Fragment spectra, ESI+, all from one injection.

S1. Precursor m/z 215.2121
strong (>30%): 215.2120 [C12H27N2O+ precursor]
medium (5-30%): 86.0965 [C5H12N+] 114.1279 [C7H16N+] 170.1541 [C10H20NO+ loss of C2H7N]
weak (<5%): 57.0703 [C4H9+] 82.0653 [C5H8N+] 85.0649 [C5H9O+] 93.0700 [C7H9+] 101.0599 114.0915 [C6H12NO+] 115.1313 131.1546 [C7H19N2+ loss of C5H8O] 155.0704 156.1023 171.1570 181.0863 197.0924 198.1494
Interpretation: Ion C12H27N2O+, likely [M+H]+ of C12H26N2O; structure open. Confidence 0.92. RT = 1.5 min

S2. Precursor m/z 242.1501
strong (>30%): 142.0978 [C6H12N3O+] 242.1501 [C11H20N3O3+ precursor]
medium (5-30%): 72.0811 [C4H10N+] 224.1395 [C11H18N3O2+ loss of H2O]
weak (<5%): 55.0548 [C4H7+] 58.0657 83.0494 101.0600 [C5H9O2+] 114.1028 [C5H12N3+] 121.0651 [C8H9O+] 143.1012 198.1128 [C10H16NO3+ loss of CH4N2] 225.0392 226.1081
Interpretation: Ion C11H20N3O3+, likely [M+H]+ of C11H19N3O3; structure open. Confidence 0.71. RT = 1.3 min

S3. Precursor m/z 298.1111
strong (>30%): 180.0479 [C9H10NOS+] 280.1003 [C14H18NO3S+ loss of H2O] 298.1109 [C14H20NO4S+ precursor]
medium (5-30%): 55.0547 [C4H7+] 87.0441 [C4H7O2+] 101.0598 [C5H9O2+] 178.0864 [C10H12NO2+] 198.0589 [C9H12NO2S+] 281.1364
weak (<5%): 59.0496 [C3H7O+] 83.0493 [C5H7O+] 166.0864 [C9H12NO2+] 181.0514 197.1291 220.0971 [C12H14NO3+ loss of C2H6OS] 251.1259 262.1073 [C14H16NO4+ loss of H4S] 281.1028
Interpretation: Best ion formula, uncertain: C14H20NO4S+. Confidence 0.76. RT = 1.8 min

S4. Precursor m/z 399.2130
strong (>30%): 399.2130 [C19H31N2O7+ precursor]
medium (5-30%): 167.0705 [C9H11O3+] 168.0737 299.1604 [C14H23N2O5+]
weak (<5%): 55.0547 [C4H7+] 70.0654 [C4H8N+] 72.0811 [C4H10N+] 83.0493 [C5H7O+] 91.8923 101.0599 [C5H9O2+] 111.0442 116.0707 [C5H10NO2+] 187.1080 [C8H15N2O3+] 229.1546 [C11H21N2O3+] 263.1390 [C14H19N2O3+] 281.1494 [C14H21N2O4+] 300.1642 381.2026 [C19H29N2O6+ loss of H2O]
Interpretation: Level 4: C19H30N2O7 | [M+H]+. RT = 2.0 min

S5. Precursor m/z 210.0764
strong (>30%): 122.0602 [C7H8NO+ loss of C3H4O3] 168.0657 [C8H10NO3+ loss of C2H2O] 193.1340
medium (5-30%): 105.0337 [C7H5O+] 123.0807 [C8H11O+ loss of C2HNO3] 149.0599 [C9H9O2+ loss of CH3NO2] 169.0689 193.0976 210.0762 [C10H12NO4+ precursor]
weak (<5%): 99.0441 [C5H7O2+] 109.0649 111.0555 123.0637 133.1015 147.0920 151.1119 164.0707 [C9H10NO2+ loss of CH2O2] 165.1025
Interpretation: Ion C10H12NO4+, likely [M+H]+ of C10H11NO4; structure open. Confidence 0.97. RT = 1.9 min

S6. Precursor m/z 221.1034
strong (>30%): 137.0462 [C5H5N4O+ loss of C5H8O]
medium (5-30%): 58.0656 [C3H8N+] 91.0543 [C7H7+] 101.0600 [C5H9O2+] 119.0494 [C8H7O+] 138.0495 163.0391 175.0869 178.1229 221.1038 [C10H13N4O2+ precursor]
weak (<5%): 90.9767 111.0443 120.0811 122.0966 [C8H12N+ loss of C2HN3O2] 130.0655 135.0444 [C8H7O2+ loss of C2H6N4] 158.0604 176.0710
Interpretation: Ion formula C10H13N4O2+; adduct and structure open. Class: Imidazopyrimidines. Confidence 0.96. RT = 1.1 min

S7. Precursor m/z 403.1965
strong (>30%): 223.1331 [C13H19O3+]
medium (5-30%): 83.0493 [C5H7O+] 129.0548 [C6H9O3+] 145.1017 [C11H13+] 147.0808 [C10H11O+] 151.0757 [C9H11O2+] 159.1168 [C12H15+] 163.1120 [C11H15O+] 205.1227 [C13H17O2+] 224.1364 241.1434 [C13H21O4+]
weak (<5%): 109.0651 121.0649 123.0808 [C8H11O+] 149.0965 177.1286 178.1315
Interpretation: Ion C19H31O9+, likely [M+H]+ of C19H30O9; structure open. Confidence 0.92. RT = 1.0 min

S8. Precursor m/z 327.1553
strong (>30%): 227.1027 [C10H15N2O4+] 327.1554 [C15H23N2O6+ precursor]
medium (5-30%): 55.0548 [C4H7+] 83.0495 [C5H7O+] 101.0598 [C5H9O2+] 120.0810 [C8H10N+] 127.0394 [C6H7O3+] 127.0503 [C5H7N2O2+] 166.0862 [C9H12NO2+] 228.1066 264.1227 [C14H18NO4+ loss of CH5NO2] 292.1182 [C15H18NO5+ loss of H2O + NH3] 310.1289 [C15H20NO6+ loss of NH3]
weak (<5%): 89.0598 [C4H9O2+] 91.8905 132.0810 133.0866 [C6H13O3+] 180.0882
Interpretation: Best ion formula, uncertain: C15H23N2O6+. Confidence 0.78. RT = 0.8 min

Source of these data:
Source: Homo sapiens
MS platform: Q Exactive
Study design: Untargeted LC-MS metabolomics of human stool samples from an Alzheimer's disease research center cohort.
Material: stool
Data set: U19 Stanford ADRC Samples
MassIVE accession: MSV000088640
